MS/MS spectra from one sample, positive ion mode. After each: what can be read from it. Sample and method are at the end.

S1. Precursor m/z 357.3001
strong (>30%): 67.0547 [C5H7+] 69.0702 [C5H9+] 81.0702 [C6H9+] 83.0859 [C6H11+] 95.0857 [C7H11+] 97.1014 [C7H13+] 109.1014 [C8H13+] 121.1013 [C9H13+] 135.1171 [C10H15+] 357.3020 [C21H41O4+ (precursor)]
Lipid MG 18:1 (C21H40O4, [M+H]+); chains and positions are not fixed. Confidence 0.95. Retention time: 336 s.

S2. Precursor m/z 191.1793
strong (>30%): 135.1167 [C10H15+ loss of C4H8] 191.1796 [C14H23+ (precursor)]
medium (5-30%): 73.0290 95.0854 [C7H11+ loss of C7H12] 107.0607 109.1011 [C8H13+ loss of C6H10] 121.1013 [C9H13+ loss of C5H10] 123.9648 149.1332 [C11H17+ loss of C3H6] 150.0557
Composition C14H23+; not identified further. Confidence 0.99. Retention time: 339 s.

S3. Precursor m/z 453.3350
strong (>30%): 57.0704 [C4H9+] 367.2628 453.3362 [C28H46NaO3+ (precursor)]
medium (5-30%): 81.0702 [C6H9+] 89.0598 95.0854 [C7H11+] 109.1011 [C8H13+] 123.1168 [C9H15+] 407.3308 [C27H44NaO+ loss of CH2O2] 435.3265 [C28H44NaO2+ loss of H2O]
Composition C28H46NaO3+; not identified further. Another ion of the same compound would help confirm this. Confidence 0.91. Retention time: 344 s.

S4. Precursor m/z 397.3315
strong (>30%): 69.0702 [C5H9+] 81.0700 [C6H9+] 83.0858 [C6H11+] 95.0855 [C7H11+] 97.1014 [C7H13+] 109.1012 [C8H13+] 121.1014 [C9H13+] 123.1170 [C9H15+] 361.3116 [C24H41O2+ loss of 2 H2O] 379.3177
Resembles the [M+H]+ spectrum of FA 22:1 (m/z 339.3258); the precursor differs by +C2H2O2. 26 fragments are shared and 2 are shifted. Ion C24H45O4+, neutral C24H44O4. The formula is firmer than the structure. Retention time: 328 s.

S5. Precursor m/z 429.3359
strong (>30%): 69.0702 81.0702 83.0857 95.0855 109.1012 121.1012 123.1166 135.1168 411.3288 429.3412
Unknown. Retention time: 330 s.

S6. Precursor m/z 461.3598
strong (>30%): 461.3610 [C29H49O4+ (precursor)]
medium (5-30%): 57.0704 [C4H9+] 69.0702 [C5H9+] 81.0701 [C6H9+] 83.0858 [C6H11+] 95.0856 [C7H11+] 109.1014 [C8H13+] 123.1168 [C9H15+] 251.0477 443.3522 [C29H47O3+ loss of H2O]
Composition C29H49O4+; not identified further. Confidence 0.99. Retention time: 329 s.

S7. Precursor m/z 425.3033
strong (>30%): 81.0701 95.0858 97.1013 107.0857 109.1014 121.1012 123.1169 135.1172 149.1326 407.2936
Not annotated. Retention time: 331 s.

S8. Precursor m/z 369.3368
strong (>30%): 81.0702 [C6H9+] 95.0857 [C7H11+] 109.1014 [C8H13+] 123.1170 [C9H15+]
medium (5-30%): 69.0702 [C5H9+] 83.0859 [C6H11+] 97.1016 [C7H13+] 111.1169 [C8H15+] 137.1327 [C10H17+] 151.1486 [C11H19+]
Composition C23H45O3+; not identified further. Confidence 1.00. Retention time: 335 s.

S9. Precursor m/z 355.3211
strong (>30%): 57.0704 [C4H9+] 69.0703 [C5H9+] 81.0701 [C6H9+] 83.0857 [C6H11+] 95.0856 [C7H11+] 97.1013 [C7H13+] 109.1013 [C8H13+] 111.1170 [C8H15+] 123.1170 [C9H15+] 308.8991
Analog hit: FA 22:1 | [M+H]+ | delta +15.9949 | +O. (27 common, 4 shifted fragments) Ion C22H43O3+, neutral C22H42O3. Most simply an extra oxygen (hydroxylated or oxidized form), position undetermined. The link is tentative. Retention time: 338 s.

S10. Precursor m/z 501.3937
strong (>30%): 95.0856 [C7H11+] 111.0805 [C7H11O+] 139.0754 [C8H11O2+] 163.1484 [C12H19+] 191.1795 [C14H23+] 483.3842
medium (5-30%): 109.1012 [C8H13+] 147.1170 [C11H15+] 149.1328 [C11H17+] 157.0861 [C8H13O3+]
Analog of Uvaol (CC1CCC2(CO)CCC3(C)C(=CCC4C5(C)CCC(O)C(C)(C)C5CCC43C)C2C1C); mass difference +58.0055, +C2H2O2. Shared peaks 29, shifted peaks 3. That gives C32H52O4 ([M+H]+). The scaffold is a hypothesis. Retention time: 348 s.

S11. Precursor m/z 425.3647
strong (>30%): 69.0703 [C5H9+] 81.0701 [C6H9+] 95.0856 [C7H11+] 107.0858 [C8H11+] 109.1014 [C8H13+] 121.1013 [C9H13+] 123.1171 [C9H15+] 135.1169 [C10H15+] 149.1331 [C11H17+] 389.3423
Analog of MG 24:1; mass difference -16.0313, -CH4. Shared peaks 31, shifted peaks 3. Ion C26H49O4+, neutral C26H48O4. The formula is firmer than the structure. Retention time: 337 s.

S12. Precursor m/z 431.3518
strong (>30%): 413.3420 [C28H45O2+ loss of H2O] 431.3528 [C28H47O3+ (precursor)]
medium (5-30%): 57.0704 [C4H9+] 69.0703 [C5H9+] 71.0859 [C5H11+] 95.0856 [C7H11+] 111.0805 [C7H11O+] 241.1587 255.1745 414.3452
C28H47O3+; most likely C28H46O3 as [M+H]+. No structure assigned. Confidence 0.84. Retention time: 340 s.

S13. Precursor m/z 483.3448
strong (>30%): 95.0856 [C7H11+] 483.3443 [C31H47O4+ (precursor)]
medium (5-30%): 59.0608 81.0700 [C6H9+] 109.1012 [C8H13+] 121.1013 [C9H13+] 123.1166 [C9H15+] 135.1166 [C10H15+] 147.1168 [C11H15+] 465.3330
Composition C31H47O4+; not identified further. Confidence 1.00. Retention time: 326 s.

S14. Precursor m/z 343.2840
strong (>30%): 67.0546 [C5H7+] 69.0702 [C5H9+] 81.0700 [C6H9+] 83.0857 [C6H11+] 95.0856 [C7H11+] 97.1012 [C7H13+] 109.1013 [C8H13+] 121.1011 [C9H13+] 135.1167 [C10H15+] 247.2423 [C18H31+ loss of C2H8O4]
C20H39O4+; most likely C20H38O4 as [M+H]+. No structure assigned. Confidence 0.73. Retention time: 324 s.

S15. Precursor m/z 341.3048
strong (>30%): 57.0703 [C4H9+] 67.0546 [C5H7+] 69.0703 [C5H9+] 81.0700 [C6H9+] 83.0856 [C6H11+] 95.0856 [C7H11+] 97.1012 [C7H13+] 109.1013 [C8H13+] 111.1170 [C8H15+] 123.1167 [C9H15+]
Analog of FA 22:1; mass difference +1.9793, +O -CH2. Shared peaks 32, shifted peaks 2. Likely C21H40O3, observed as [M+H]+. Retention time: 327 s.

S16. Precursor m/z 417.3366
strong (>30%): 81.0700 [C6H9+] 95.0855 [C7H11+] 109.1013 [C8H13+] 123.1167 [C9H15+] 135.1171 [C10H15+] 149.1334 [C11H17+] 399.3267 [C27H43O2+ loss of H2O]
medium (5-30%): 69.0703 [C5H9+] 83.0857 [C6H11+] 161.1327 [C12H17+]
Composition C27H45O3+; not identified further. Confidence 1.00. Retention time: 322 s.
Possible structures for C27H44O3 [M+H]+ (probability): Calcitriol, C=C1C(=CC=C2CCCC3(C)C2CCC3C(C)CCCC(C)(C)O)CC(O)CC1O, p=0.06; CC(C)CCCC(C)C1CCC2C3COC(=O)C4CC(=O)CCC4(C)C3CCC12C, p=0.05; C=C1CCC(O)C(O)C1=CC=C1CCCC2(C)C1CCC2C(C)CCCC(C)(C)O, p=0.04; none of these, p=0.85

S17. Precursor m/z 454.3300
strong (>30%): 81.0701 [C6H9+] 95.0856 [C7H11+] 107.0856 [C8H11+] 109.1014 [C8H13+] 121.1011 [C9H13+] 123.1173 [C9H15+] 135.1169 [C10H15+] 163.1481 [C12H19+] 185.0963 [C13H13O+] 201.0912 [C13H13O2+]
Composition C27H45NNaO3+; not identified further. Another ion of the same compound would help confirm this. Confidence 0.94. Retention time: 321 s.

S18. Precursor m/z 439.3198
strong (>30%): 81.0701 [C6H9+] 95.0856 [C7H11+] 109.1014 [C8H13+] 421.3118 [C29H41O2+ loss of H2O] 439.3201 [C29H43O3+ (precursor)]
medium (5-30%): 57.0704 [C4H9+] 69.0701 [C5H9+] 121.1013 [C9H13+] 123.1169 [C9H15+] 135.1169 [C10H15+]
Tentative composition C29H43O3+. Confidence 0.86. Retention time: 327 s.

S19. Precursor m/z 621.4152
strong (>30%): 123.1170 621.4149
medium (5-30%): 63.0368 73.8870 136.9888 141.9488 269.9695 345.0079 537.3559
Unassigned. Retention time: 355 s.

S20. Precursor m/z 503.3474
strong (>30%): 503.3480 [C32H48NaO3+ (precursor)]
medium (5-30%): 109.1013 [C8H13+]
weak (<5%): 69.0703 [C5H9+] 83.0856 [C6H11+] 95.0858 [C7H11+] 97.1008 [C7H13+] 149.1326 [C11H17+] 214.9183 261.7168 408.4296
Composition C32H48NaO3+; not identified further. Another ion of the same compound would help confirm this. Confidence 0.96. Retention time: 355 s.

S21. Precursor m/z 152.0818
strong (>30%): 110.0714 [C5H8N3+ loss of C2H2O] 124.0870 [C6H10N3+ loss of CO] 152.0816 [C7H10N3O+ (precursor)]
medium (5-30%): 68.0499 [C4H6N+ loss of C3H4N2O] 70.0655 [C4H8N+ loss of C3H2N2O] 88.0043 97.0096 109.0761 [C6H9N2+ loss of HNCO] 111.0557 [C5H7N2O+ loss of C2H3N] 135.0555 [C7H7N2O+ loss of NH3]
Composition C7H10N3O+; not identified further. Confidence 1.00. Retention time: 363 s.
Possible structures for C7H11N3O2 [M+H-H2O]+ (probability): 3-amino-4-(1H-imidazol-5-yl)butanoic acid, NC(CC(=O)O)Cc1cnc[nH]1, p=0.30; 1-Methyl-L-histidine, Cn1cnc(CC(N)C(=O)O)c1, p=0.04; none of these, p=0.66

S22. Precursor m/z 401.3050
strong (>30%): 95.0856 [C7H11+] 383.2949 [C26H39O2+ loss of H2O] 401.3044 [C26H41O3+ (precursor)]
medium (5-30%): 69.0702 [C5H9+] 81.0701 [C6H9+] 109.1012 [C8H13+] 123.1169 [C9H15+] 137.1327 [C10H17+] 191.1068 [C12H15O2+] 384.2986
Composition C26H41O3+; not identified further. Confidence 1.00. Retention time: 320 s.

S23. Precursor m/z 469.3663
strong (>30%): 81.0701 [C6H9+] 83.0855 [C6H11+] 95.0856 [C7H11+] 109.1012 [C8H13+] 121.1013 [C9H13+] 123.1169 [C9H15+] 149.1327 [C11H17+] 163.1485 [C12H19+] 175.1483 [C13H19+] 451.3571 [C31H47O2+ loss of H2O]
Composition C31H49O3+; not identified further. Confidence 1.00. Retention time: 342 s.

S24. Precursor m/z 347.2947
strong (>30%): 95.0855 [C7H11+] 99.0806 [C6H11O+] 109.1012 [C8H13+] 191.1795 [C14H23+] 311.2728 [C23H35+ loss of 2 H2O] 329.2838 [C23H37O+ loss of H2O]
medium (5-30%): 81.0703 [C6H9+] 93.0701 [C7H9+] 125.0963 [C8H13O+] 347.2951 [C23H39O2+ (precursor)]
Composition C23H39O2+; not identified further. Confidence 0.99. Retention time: 321 s.

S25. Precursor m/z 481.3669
strong (>30%): 81.0700 [C6H9+] 95.0855 [C7H11+] 107.0857 [C8H11+] 109.1012 [C8H13+] 121.1012 [C9H13+] 123.1165 [C9H15+] 149.1327 [C11H17+] 439.3202 [C29H43O3+ loss of C3H6] 463.3642 481.3702 [C32H49O3+ (precursor)]
Composition C32H49O3+; not identified further. Confidence 0.99. Retention time: 339 s.

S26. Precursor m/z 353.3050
strong (>30%): 57.0704 [C4H9+] 69.0702 [C5H9+] 71.0859 [C5H11+] 81.0701 [C6H9+] 83.0857 [C6H11+] 95.0855 [C7H11+] 97.1012 [C7H13+] 109.1012 [C8H13+] 121.1011 [C9H13+] 335.2943 [C22H39O2+ loss of H2O]
Composition C22H41O3+; not identified further. Confidence 0.99. Retention time: 323 s.

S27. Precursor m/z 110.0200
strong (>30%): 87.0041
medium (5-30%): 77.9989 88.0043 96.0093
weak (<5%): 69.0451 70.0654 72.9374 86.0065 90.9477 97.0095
Unknown. Retention time: 344 s.

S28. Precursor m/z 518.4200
strong (>30%): 139.0754 [C8H11O2+] 163.1479 [C12H19+] 191.1794 [C14H23+] 483.3841 [C32H51O3+ loss of H2O + NH3]
medium (5-30%): 95.0856 [C7H11+] 109.1012 [C8H13+] 111.0805 [C7H11O+] 147.1163 [C11H15+] 149.1328 [C11H17+] 157.0863 [C8H13O3+]
C32H56NO4+; most likely C32H52O4 as [M+NH4]+. No structure assigned. Confidence 0.99. Retention time: 348 s.

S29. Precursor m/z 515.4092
strong (>30%): 95.0855 [C7H11+] 107.0856 [C8H11+] 109.1014 [C8H13+] 125.0963 [C8H13O+] 135.1169 [C10H15+] 171.1016 [C9H15O3+] 191.1795 [C14H23+]
medium (5-30%): 147.1170 [C11H15+] 149.1328 [C11H17+] 497.4034
Composition C33H55O4+; not identified further. Confidence 0.98. Retention time: 353 s.

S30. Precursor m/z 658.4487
strong (>30%): 107.0854 [C8H11+] 185.1176 [C10H17O3+] 237.1487 [C14H21O3+] 269.1738 [C15H25O4+]
medium (5-30%): 125.0962 [C8H13O+] 153.0910 [C9H13O2+] 167.1072 [C10H15O2+] 335.2197 381.2638 [C22H37O5+] 613.3882
C35H64NO10+; most likely C35H60O10 as [M+NH4]+. No structure assigned. Confidence 0.97. Retention time: 345 s.

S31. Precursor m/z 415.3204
strong (>30%): 95.0855 [C7H11+] 109.1012 [C8H13+] 119.0857 [C9H11+] 397.3105 [C27H41O2+ loss of H2O] 415.3191 [C27H43O3+ (precursor)]
medium (5-30%): 81.0702 [C6H9+] 83.0857 [C6H11+] 121.1011 [C9H13+] 191.1796 [C14H23+] 369.3162 [C26H41O+ loss of CH2O2]
Composition C27H43O3+; not identified further. Confidence 1.00. Retention time: 331 s.

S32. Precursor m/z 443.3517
strong (>30%): 81.0702 [C6H9+] 95.0856 [C7H11+] 109.1014 [C8H13+] 165.0908 [C10H13O2+] 175.1120 [C12H15O+] 191.1068 [C12H15O2+] 425.3438 [C29H45O2+ loss of H2O] 443.3562 [C29H47O3+ (precursor)]
medium (5-30%): 69.0703 [C5H9+] 83.0857 [C6H11+]
Composition C29H47O3+; not identified further. Confidence 0.99. Retention time: 340 s.

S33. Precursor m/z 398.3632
strong (>30%): 57.0704 [C4H9+] 69.0702 [C5H9+] 81.0701 [C6H9+] 83.0857 [C6H11+] 95.0856 [C7H11+] 97.1015 [C7H13+] 109.1013 [C8H13+] 121.1013 [C9H13+] 123.1170 [C9H15+] 135.1171 [C10H15+]
C24H48NO3+; most likely C24H44O3 as [M+NH4]+. No structure assigned. Confidence 0.92. Retention time: 327 s.

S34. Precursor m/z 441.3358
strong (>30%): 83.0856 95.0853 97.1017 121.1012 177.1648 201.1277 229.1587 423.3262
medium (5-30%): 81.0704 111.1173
No annotation. Retention time: 349 s.

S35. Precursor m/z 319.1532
strong (>30%): 301.1434 [C18H21O4+ loss of H2O] 319.1561 [C18H23O5+ (precursor)]
medium (5-30%): 57.0704 [C4H9+] 69.0702 [C5H9+] 81.0702 [C6H9+] 95.0856 [C7H11+] 109.1011 [C8H13+] 123.1169 [C9H15+] 301.1778 301.2886
Tentative composition C18H23O5+. Confidence 0.80. Retention time: 330 s.

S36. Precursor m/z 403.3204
strong (>30%): 95.0855 [C7H11+] 109.1013 [C8H13+] 123.1169 [C9H15+] 137.1326 [C10H17+] 385.3102 [C26H41O2+ loss of H2O]
medium (5-30%): 81.0701 [C6H9+] 149.1326 [C11H17+] 163.1483 [C12H19+] 191.1794 [C14H23+] 193.1954 [C14H25+]
Composition C26H43O3+; not identified further. Confidence 1.00. Retention time: 343 s.

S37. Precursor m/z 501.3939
strong (>30%): 95.0855 [C7H11+] 109.1013 [C8H13+] 159.1169 [C12H15+] 191.1795 [C14H23+] 207.1384 [C13H19O2+] 235.1695 [C15H23O2+] 483.3871
medium (5-30%): 121.1012 [C9H13+] 135.1167 [C10H15+] 217.1592 [C15H21O+]
Composition C32H53O4+; not identified further. Likely class: Prenol lipids. Confidence 0.99. Retention time: 323 s.

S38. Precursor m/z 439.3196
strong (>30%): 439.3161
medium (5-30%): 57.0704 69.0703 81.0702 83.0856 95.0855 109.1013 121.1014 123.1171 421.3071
Unassigned. Retention time: 338 s.

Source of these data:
Source given for the study: environmental samples
Instrument: Q Exactive
Preparation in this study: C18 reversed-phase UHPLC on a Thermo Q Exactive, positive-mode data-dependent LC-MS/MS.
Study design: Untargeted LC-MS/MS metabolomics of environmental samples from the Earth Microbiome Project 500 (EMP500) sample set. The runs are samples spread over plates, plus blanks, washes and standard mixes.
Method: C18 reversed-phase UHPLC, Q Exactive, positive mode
Project: EMP 500 Metabolomics
